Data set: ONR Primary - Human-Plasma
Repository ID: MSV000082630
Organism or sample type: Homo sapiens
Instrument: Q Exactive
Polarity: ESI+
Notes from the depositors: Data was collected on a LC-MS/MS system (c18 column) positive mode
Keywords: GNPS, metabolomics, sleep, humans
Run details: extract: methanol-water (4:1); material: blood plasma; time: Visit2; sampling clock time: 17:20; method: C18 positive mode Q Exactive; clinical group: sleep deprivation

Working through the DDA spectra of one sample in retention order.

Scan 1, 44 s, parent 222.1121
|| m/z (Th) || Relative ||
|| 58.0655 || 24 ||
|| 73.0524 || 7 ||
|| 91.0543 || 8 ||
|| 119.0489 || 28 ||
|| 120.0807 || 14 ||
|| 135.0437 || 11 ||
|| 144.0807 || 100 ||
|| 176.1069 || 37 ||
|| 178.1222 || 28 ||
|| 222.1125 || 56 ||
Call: Composition C12H16NO3+; not identified further. Likely class: Carboxylic acids and derivatives.
Candidates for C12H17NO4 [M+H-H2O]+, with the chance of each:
- CC(NC(Cc1ccccc1)C(=O)O)C(O)O: 18%
- none of these: 82%
Peak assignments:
- m/z 58.0655 C3H8N+
- m/z 91.0543 C7H7+
- m/z 119.0489 C8H7O+
- m/z 120.0807 C8H10N+
- m/z 135.0437 C8H7O2+ loss of C4H9NO
- m/z 144.0807 C10H10N+ loss of C2H6O3
- m/z 176.1069 C11H14NO+ loss of CH2O2
- m/z 178.1222 C11H16NO+ loss of CO2
- m/z 222.1125 precursor

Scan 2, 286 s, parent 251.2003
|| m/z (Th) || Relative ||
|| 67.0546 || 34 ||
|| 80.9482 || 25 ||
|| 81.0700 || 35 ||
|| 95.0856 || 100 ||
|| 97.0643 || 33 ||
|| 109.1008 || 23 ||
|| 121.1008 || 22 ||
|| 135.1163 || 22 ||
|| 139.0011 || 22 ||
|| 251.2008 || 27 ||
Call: Composition C16H27O2+; not identified further.
Candidates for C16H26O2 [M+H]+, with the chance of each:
- 11-cyclopent-2-en-1-ylundec-9-enoic acid, O=C(O)CCCCCCCC=CCC1C=CCC1: 11%
- 3E,8Z,11Z-Tetradecatrienyl acetate, CCC=CCC=CCCCC=CCCOC(C)=O: 4%
- hexadeca-3,5-dienedial, O=CCC=CC=CCCCCCCCCCC=O: 4%
- none of these: 81%
Peak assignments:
- m/z 67.0546 C5H7+
- m/z 81.0700 C6H9+
- m/z 95.0856 C7H11+
- m/z 97.0643 C6H9O+
- m/z 109.1008 C8H13+
- m/z 121.1008 C9H13+
- m/z 135.1163 C10H15+
- m/z 251.2008 precursor

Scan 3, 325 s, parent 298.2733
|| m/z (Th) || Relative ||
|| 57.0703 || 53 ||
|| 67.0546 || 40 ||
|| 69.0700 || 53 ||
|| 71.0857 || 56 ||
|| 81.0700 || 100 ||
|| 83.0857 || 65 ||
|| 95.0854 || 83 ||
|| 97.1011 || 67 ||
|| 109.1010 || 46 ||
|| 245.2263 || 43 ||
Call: Composition C18H36NO2+; not identified further.
Peak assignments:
- m/z 57.0703 C4H9+
- m/z 67.0546 C5H7+
- m/z 69.0700 C5H9+
- m/z 71.0857 C5H11+
- m/z 81.0700 C6H9+
- m/z 83.0857 C6H11+
- m/z 95.0854 C7H11+
- m/z 97.1011 C7H13+
- m/z 109.1010 C8H13+
- m/z 245.2263 C18H29+ loss of 2 H2O + NH3
